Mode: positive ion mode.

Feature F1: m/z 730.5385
+ [0-15%]: 86.096, 730.538 [C40H77NO8P+ (precursor)]
+++ [50-100%]: 184.073 [C5H15NO4P+]
ID: Ion formula C40H77NO8P+; adduct and structure open. Likely class: Glycerophospholipids.

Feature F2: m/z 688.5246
+ [0-15%]: 63.084, 103.999, 108.933, 177.113, 260.797, 309.278 [C20H37O2+], 312.198, 350.840, 396.862, 445.524, 543.578, 546.850, 631.937
++ [15-50%]: 89.060, 133.086, 547.469
+++ [50-100%]: 184.073 [C5H15NO4P+]
ID: [M+H]+ of PC O-30:2, C38H74NO7P (rule-based lipid annotation).

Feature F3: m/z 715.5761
+ [0-15%]: 59.050, 72.018, 237.176, 244.096, 310.276, 325.971, 429.492, 433.188
+++ [50-100%]: 184.073 [C5H15NO4P+]
ID: Level 3: SM 35:2;O2 | C40H79N2O6P | [M+H]+.

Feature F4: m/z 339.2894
+ [0-15%]: 55.055 [C4H7+], 57.034 [C3H5O+], 57.070 [C4H9+], 67.055 [C5H7+], 71.086 [C5H11+], 79.054 [C6H7+], 81.070 [C6H9+], 84.089, 85.101 [C6H13+], 93.070 [C7H9+], 97.065 [C6H9O+], 98.105, 107.085 [C8H11+], 109.101 [C8H13+], 111.081 [C7H11O+], 111.117 [C8H15+], 114.091, 121.101 [C9H13+], 123.117 [C9H15+], 125.096 [C8H13O+], 125.132 [C9H17+], 128.107, 139.112 [C9H15O+], 149.133 [C11H17+ loss of C10H22O3], 163.148 [C12H19+ loss of C9H20O3], 247.242 [C18H31+ loss of C3H8O3], 265.253 [C18H33O+ loss of C3H6O2], 304.309, 321.315
++ [15-50%]: 69.070 [C5H9+], 83.086 [C6H11+], 95.086 [C7H11+], 97.101 [C7H13+], 135.117 [C10H15+], 322.319
+++ [50-100%]: 339.289 [C21H39O3+ (precursor)]
ID: Ion formula C21H39O3+; adduct and structure open. May be an in-source fragment.

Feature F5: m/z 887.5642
+ [0-15%]: 67.055 [C5H7+], 69.070, 69.990, 79.054, 81.070, 85.101, 93.070, 93.908, 95.086 [C7H11+], 107.085, 109.101, 121.102 [C9H13+], 135.117, 149.133 [C11H17+], 205.195 [C15H25+], 265.253 [C18H33O+], 271.242, 628.512
+++ [50-100%]: 339.289 [C21H39O3+], 627.535 [C41H71O4+]
ID: C47H84O13P+; most likely C47H83O13P as [M+H]+. No structure assigned. Likely class: Glycerophospholipids.

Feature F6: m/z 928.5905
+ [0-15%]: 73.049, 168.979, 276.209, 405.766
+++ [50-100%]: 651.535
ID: Lipid: PI 40:6 (C49H83O13P, [M+NH4]+). Sum composition; the individual chains are not resolved.

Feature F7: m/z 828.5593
+ [0-15%]: 184.074, 193.089, 216.026 [C4H11NO7P+], 329.015, 428.708, 512.974, 525.276, 544.331, 784.650
+++ [50-100%]: 551.505 [C35H67O4+]
ID: Lipid: PI 32:0 (C41H79O13P, [M+NH4]+). Only the total of carbons and double bonds is known.

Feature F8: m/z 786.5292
+ [0-15%]: 57.070, 67.054, 69.070, 81.070 [C6H9+], 83.086, 85.101, 93.070, 95.085 [C7H11+], 96.859, 107.086, 109.101, 113.930, 120.966, 121.101, 123.117, 163.148 [C12H19+], 164.009, 179.026, 227.200, 339.291, 390.717, 394.993, 411.816, 463.384, 540.633, 645.483, 769.167
++ [15-50%]: 184.073, 341.306 [C21H41O3+]
+++ [50-100%]: 601.519 [C39H69O4+ loss of C3H8NO6P]
ID: Fragments are those of a phosphatidylserine. Mass fits PS 36:3, C42H76NO10P, as [M+H]+.

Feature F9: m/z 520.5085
+ [0-15%]: 57.070, 57.088, 60.093, 67.054 [C5H7+], 83.086 [C6H11+], 87.090, 88.112, 105.915, 121.101 [C9H13+], 197.136, 204.104, 216.983, 401.069, 406.906
++ [15-50%]: 264.268 [C18H34N+], 280.264 [C18H34NO+]
+++ [50-100%]: 502.499 [C34H64NO+ loss of H2O], 520.508 [C34H66NO2+ (precursor)]
ID: Ion formula C34H66NO2+; adduct and structure open.

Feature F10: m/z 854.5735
+ [0-15%]: 63.886, 184.073, 273.715, 607.230
+++ [50-100%]: 577.520 [C37H69O4+]
ID: Level 3: PI 34:1 | C43H81O13P | [M+NH4]+. Only the total of carbons and double bonds is known.

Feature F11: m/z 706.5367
+ [0-15%]: 86.096, 185.077, 706.538 [C38H77NO8P+ (precursor)]
+++ [50-100%]: 184.073 [C5H15NO4P+]
ID: C38H77NO8P+; most likely C38H76NO8P as [M+H]+. No structure assigned. Likely class: Glycerophospholipids.

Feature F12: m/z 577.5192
+ [0-15%]: 55.055 [C4H7+], 57.070 [C4H9+], 67.054 [C5H7+], 69.070 [C5H9+], 79.055 [C6H7+], 83.086 [C6H11+], 85.065 [C5H9O+], 85.101 [C6H13+], 93.070 [C7H9+], 97.101 [C7H13+], 99.081, 99.117 [C7H15+], 107.086 [C8H11+], 109.101 [C8H13+], 111.081 [C7H11O+], 111.117 [C8H15+], 121.101 [C9H13+], 123.117 [C9H15+], 125.133 [C9H17+], 135.117 [C10H15+], 137.133 [C10H17+], 149.133 [C11H17+], 151.148 [C11H19+], 153.128 [C10H17O+], 163.149 [C12H19+], 165.164 [C12H21+], 219.211 [C16H27+], 237.222 [C16H29O+], 239.237 [C16H31O+], 247.242 [C18H31+], 265.253 [C18H33O+], 267.269 [C18H35O+]
++ [15-50%]: 71.086 [C5H11+], 81.070 [C6H9+], 95.086 [C7H11+]
+++ [50-100%]: 577.519 [C37H69O4+ (precursor)]
ID: Ion formula C37H69O4+; adduct and structure open.

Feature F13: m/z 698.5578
+ [0-15%]: 59.050 [C3H7O+], 80.958, 122.016, 192.058, 520.507 [C34H66NO2+ loss of C6H10O6]
++ [15-50%]: 518.493 [C34H64NO2+ loss of C6H12O6]
+++ [50-100%]: 264.268 [C18H34N+]
ID: Level 3: HexCer 18:1;O2/16:1 | C40H75NO8 | [M+H]+.

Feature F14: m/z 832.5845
+ [0-15%]: 86.097
+++ [50-100%]: 184.073 [C5H15NO4P+]
ID: C48H83NO8P+; most likely C48H82NO8P as [M+H]+. No structure assigned. Likely class: Glycerophospholipids.

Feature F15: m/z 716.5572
+ [0-15%]: 264.268 [C18H34N+], 518.491
+++ [50-100%]: 184.073 [C5H15NO4P+]
ID: [M+H]+ of PC O-32:2, C40H78NO7P (rule-based lipid annotation).

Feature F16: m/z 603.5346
+ [0-15%]: 55.055 [C4H7+], 57.070 [C4H9+], 69.070 [C5H9+], 71.086 [C5H11+], 79.055 [C6H7+], 85.065, 85.101 [C6H13+], 93.070 [C7H9+], 97.065, 99.080, 107.086 [C8H11+], 111.081 [C7H11O+], 111.117 [C8H15+], 113.096, 121.101 [C9H13+], 123.117 [C9H15+], 125.133 [C9H17+], 135.117 [C10H15+], 137.133 [C10H17+], 139.112, 149.133 [C11H17+], 151.148 [C11H19+], 153.128 [C10H17O+], 163.148 [C12H19+], 165.164 [C12H21+], 167.144, 177.163, 247.242 [C18H31+], 265.280
++ [15-50%]: 81.070 [C6H9+], 83.086 [C6H11+], 95.086 [C7H11+], 97.101 [C7H13+], 109.101 [C8H13+], 265.253 [C18H33O+]
+++ [50-100%]: 603.535 [C39H71O4+ (precursor)]
ID: Ion formula C39H71O4+; adduct and structure open. Likely class: Glycerolipids.

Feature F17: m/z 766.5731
+++ [50-100%]: 184.074 [C5H15NO4P+]
ID: [M+H]+ of PC O-36:5, C44H80NO7P (rule-based lipid annotation).

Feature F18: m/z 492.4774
+ [0-15%]: 76.995, 102.128 [C6H16N+], 125.004, 136.169, 137.820, 156.034, 189.980, 224.237 [C15H30N+], 252.268 [C17H34N+], 254.248 [C16H32NO+], 282.280 [C18H36NO+], 430.227, 470.452, 492.478 [C32H62NO2+ (precursor)]
+++ [50-100%]: 236.237 [C16H30N+], 264.269 [C18H34N+]
ID: Fragments are those of a ceramide. Mass fits Cer 32:1;O2, C32H63NO3, as [M+H-H2O]+.

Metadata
Organism: Homo sapiens
MS platform: Thermo Q Exactive Orbitrap
Material: prostate cancer cells
Strain: 22Rv1
Extract: butanol-methanol 1:1
Genotype: THEM6 knockout 2 (CRISPR)
Sample: condition: 22rv1_T6_KO2; chromatography: Reversed phase; Acquity CSH C18 (100 x 2.1mm, 1.7um)
Title: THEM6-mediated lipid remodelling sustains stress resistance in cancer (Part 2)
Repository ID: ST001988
